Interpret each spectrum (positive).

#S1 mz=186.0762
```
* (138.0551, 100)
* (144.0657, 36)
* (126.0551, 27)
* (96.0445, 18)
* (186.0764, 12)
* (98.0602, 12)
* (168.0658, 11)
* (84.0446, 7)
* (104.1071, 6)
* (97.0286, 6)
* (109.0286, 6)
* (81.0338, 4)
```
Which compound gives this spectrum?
Fragment formulas: 168.0658 C8H10NO3+, 144.0657 C6H10NO3+, 138.0551 C7H8NO2+, 126.0551 C6H8NO2+, 98.0602 C5H8NO+, 96.0445 C5H6NO+. Composition C8H12NO4+; not identified further. It comes off at 1.3 min.
Ranked candidates: N-acetylglucosamine, CC(=O)NC1C(O)OC(CO)C(O)C1O as [M+H-2H2O]+, p=30% | N-Acetyl-D-Mannosamine, CC(=O)NC(C=O)C(O)C(O)C(O)CO as [M+H-2H2O]+, p=13% | CC(=O)NC1C2OCC(O2)C(O)C1O as [M+H-H2O]+, p=9% | 2-Acetamidoglucal, CC(=O)NC1=COC(CO)C(O)C1O as [M+H-H2O]+, p=8% | CC(=O)NC1=CC(O)C(CO)OC1O as [M+H-H2O]+, p=6% | something else, p=34%

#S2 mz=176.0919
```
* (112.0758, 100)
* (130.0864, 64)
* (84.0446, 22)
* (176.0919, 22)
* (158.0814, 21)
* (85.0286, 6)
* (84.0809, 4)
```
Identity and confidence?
Level 2: C7H13NO4 | [M+H]+ | CCNC(CCC(=O)O)C(=O)O. It comes off at 1.4 min.

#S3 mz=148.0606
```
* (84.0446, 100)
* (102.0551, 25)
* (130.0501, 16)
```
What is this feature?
Peaks explained: 130.0501 C5H8NO3+, 102.0551 C4H8NO2+, 84.0446 C4H6NO+. C5H9NO4, seen as [M+H]+; assigned to glutamic acid, NC(CCC(=O)O)C(=O)O. It comes off at 1.3 min.
Ranked candidates for C5H9NO4 [M+H]+: glutamic acid, NC(CCC(=O)O)C(=O)O, p=94% | something else, p=6%

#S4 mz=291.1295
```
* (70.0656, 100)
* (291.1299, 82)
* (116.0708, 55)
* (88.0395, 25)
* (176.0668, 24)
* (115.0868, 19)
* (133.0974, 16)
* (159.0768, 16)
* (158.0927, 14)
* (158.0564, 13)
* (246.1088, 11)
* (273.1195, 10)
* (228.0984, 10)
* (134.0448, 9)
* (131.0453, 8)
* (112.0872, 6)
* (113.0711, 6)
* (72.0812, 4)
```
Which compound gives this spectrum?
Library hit: Argininosuccinic acid; C10H18N4O6; [M+H]+; N=C(NCCCC(N)C(=O)O)NC(CC(=O)O)C(=O)O. It comes off at 1.1 min.

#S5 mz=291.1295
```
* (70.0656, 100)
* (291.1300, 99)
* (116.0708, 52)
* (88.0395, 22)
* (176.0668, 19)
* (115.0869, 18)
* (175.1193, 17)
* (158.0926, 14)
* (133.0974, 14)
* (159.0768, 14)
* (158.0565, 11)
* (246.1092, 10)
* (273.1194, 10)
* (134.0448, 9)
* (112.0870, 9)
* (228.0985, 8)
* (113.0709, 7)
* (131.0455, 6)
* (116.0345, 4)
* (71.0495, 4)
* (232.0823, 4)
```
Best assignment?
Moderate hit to Argininosuccinic acid, N=C(NCCCC(N)C(=O)O)NC(CC(=O)O)C(=O)O; C10H18N4O6 as [M+H]+. The formula is firmer than the structure. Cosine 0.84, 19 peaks. It comes off at 1.4 min.

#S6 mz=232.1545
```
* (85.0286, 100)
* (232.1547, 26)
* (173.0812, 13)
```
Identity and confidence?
acylcarnitine; CAR 4:0; C11H21NO4; [M+H]+. The spectrum gives chain length, not branching or attachment site. It comes off at 1.2 min.

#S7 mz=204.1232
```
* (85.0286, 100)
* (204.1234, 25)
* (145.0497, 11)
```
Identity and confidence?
Fragments: 145.0497 C6H9O4+, 85.0286 C4H5O2+. Composition C9H18NO4+; not identified further. Class: Carboxylic acids and derivatives. It comes off at 1.2 min.

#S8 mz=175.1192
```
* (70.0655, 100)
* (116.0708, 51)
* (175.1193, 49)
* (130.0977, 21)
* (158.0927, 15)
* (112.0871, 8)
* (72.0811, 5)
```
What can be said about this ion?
Main product ions: 158.0927 C6H12N3O2+, 130.0977 C5H12N3O+, 116.0708 C5H10NO2+, 112.0871 C5H10N3+, 72.0811 C4H10N+, 70.0655 C4H8N+. Composition C6H15N4O2+; not identified further. It comes off at 1.0 min.

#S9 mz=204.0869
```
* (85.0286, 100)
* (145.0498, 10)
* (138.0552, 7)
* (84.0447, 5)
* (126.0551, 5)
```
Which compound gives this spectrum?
Main product ions: 145.0498 C6H9O4+, 138.0552 C7H8NO2+, 85.0286 C4H5O2+. Composition C8H14NO5+; not identified further. It comes off at 1.2 min.

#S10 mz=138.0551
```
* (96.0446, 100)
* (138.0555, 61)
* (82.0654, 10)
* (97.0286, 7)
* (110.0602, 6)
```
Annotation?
Composition C7H8NO2+; not identified further. Possibly formed in the source. It comes off at 1.3 min.

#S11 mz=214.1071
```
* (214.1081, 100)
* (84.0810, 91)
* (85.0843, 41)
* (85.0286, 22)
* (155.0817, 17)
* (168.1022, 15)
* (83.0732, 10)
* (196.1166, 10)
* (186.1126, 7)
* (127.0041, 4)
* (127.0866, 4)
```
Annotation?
Assigned ions: 186.1126 C9H16NO3+, 168.1022 C9H14NO2+, 85.0286 C4H5O2+, 84.0810 C5H10N+. Composition C10H16NO4+; not identified further. It comes off at 1.4 min.

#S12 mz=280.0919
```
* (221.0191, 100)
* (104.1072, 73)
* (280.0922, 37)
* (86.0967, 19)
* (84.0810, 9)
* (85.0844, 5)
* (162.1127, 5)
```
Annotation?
Assigned ions: 221.0191 C5H11NaO6P+, 162.1127 C7H16NO3+, 104.1072 C5H14NO+, 86.0967 C5H12N+, 84.0810 C5H10N+. C8H20NO6P, seen as [M+Na]+; assigned to Glycero-3-phosphocholine, C[N+](C)(C)CCOP(=O)([O-])OCC(O)CO. Class: Glycerophospholipids. It comes off at 1.1 min.
Ranked candidates for C8H20NO6P [M+Na]+: Glycero-3-phosphocholine, C[N+](C)(C)CCOP(=O)([O-])OCC(O)CO, p=98% | something else, p=2%

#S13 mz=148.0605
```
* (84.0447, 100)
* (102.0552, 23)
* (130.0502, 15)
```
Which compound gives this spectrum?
C5H9NO4, seen as [M+H]+; assigned to glutamic acid, NC(CCC(=O)O)C(=O)O. It comes off at 1.2 min.
Ranked candidates for C5H9NO4 [M+H]+: glutamic acid, NC(CCC(=O)O)C(=O)O, p=94% | something else, p=6%

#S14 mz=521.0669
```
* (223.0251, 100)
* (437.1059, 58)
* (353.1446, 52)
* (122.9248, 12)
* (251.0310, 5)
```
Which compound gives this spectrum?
No annotation. It comes off at 0.9 min.

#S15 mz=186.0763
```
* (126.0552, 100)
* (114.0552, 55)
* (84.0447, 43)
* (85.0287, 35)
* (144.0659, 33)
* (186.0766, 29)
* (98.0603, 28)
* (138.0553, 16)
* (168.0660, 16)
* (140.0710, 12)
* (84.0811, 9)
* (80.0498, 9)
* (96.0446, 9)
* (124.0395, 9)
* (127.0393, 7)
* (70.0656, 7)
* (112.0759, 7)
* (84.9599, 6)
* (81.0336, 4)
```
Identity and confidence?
Assigned ions: 144.0659 C6H10NO3+, 126.0552 C6H8NO2+, 114.0552 C5H8NO2+, 98.0603 C5H8NO+, 85.0287 C4H5O2+, 84.0447 C4H6NO+. Composition C8H12NO4+; not identified further. It comes off at 0.8 min.

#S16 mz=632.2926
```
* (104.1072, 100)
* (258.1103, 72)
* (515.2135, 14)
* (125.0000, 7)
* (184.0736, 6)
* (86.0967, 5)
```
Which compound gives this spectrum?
Unassigned. It comes off at 1.1 min.

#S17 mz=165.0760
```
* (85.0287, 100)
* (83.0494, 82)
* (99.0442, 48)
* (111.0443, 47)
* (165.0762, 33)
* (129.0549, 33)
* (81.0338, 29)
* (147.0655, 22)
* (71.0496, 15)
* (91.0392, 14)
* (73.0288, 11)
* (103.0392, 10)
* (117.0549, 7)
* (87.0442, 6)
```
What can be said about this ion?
Composition C6H13O5+; not identified further. It comes off at 1.2 min.

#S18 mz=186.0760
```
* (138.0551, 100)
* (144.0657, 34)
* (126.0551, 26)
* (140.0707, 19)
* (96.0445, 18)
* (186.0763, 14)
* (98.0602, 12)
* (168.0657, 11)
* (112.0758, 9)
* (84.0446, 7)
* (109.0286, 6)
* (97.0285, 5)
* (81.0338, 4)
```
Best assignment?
Composition C8H12NO4+; not identified further. Class: Organooxygen compounds. It comes off at 1.4 min.

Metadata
Species: Penicillium
Acquired on: Q Exactive
Study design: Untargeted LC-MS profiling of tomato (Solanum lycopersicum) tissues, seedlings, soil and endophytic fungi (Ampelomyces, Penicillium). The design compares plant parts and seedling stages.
This injection: time: 24 h; method: Scherzo column, positive ESI, Q Exactive; extract: methanol-water (1:1); material: fungal Mycelia
Study: Tomato Endophyte Positive Mode
MassIVE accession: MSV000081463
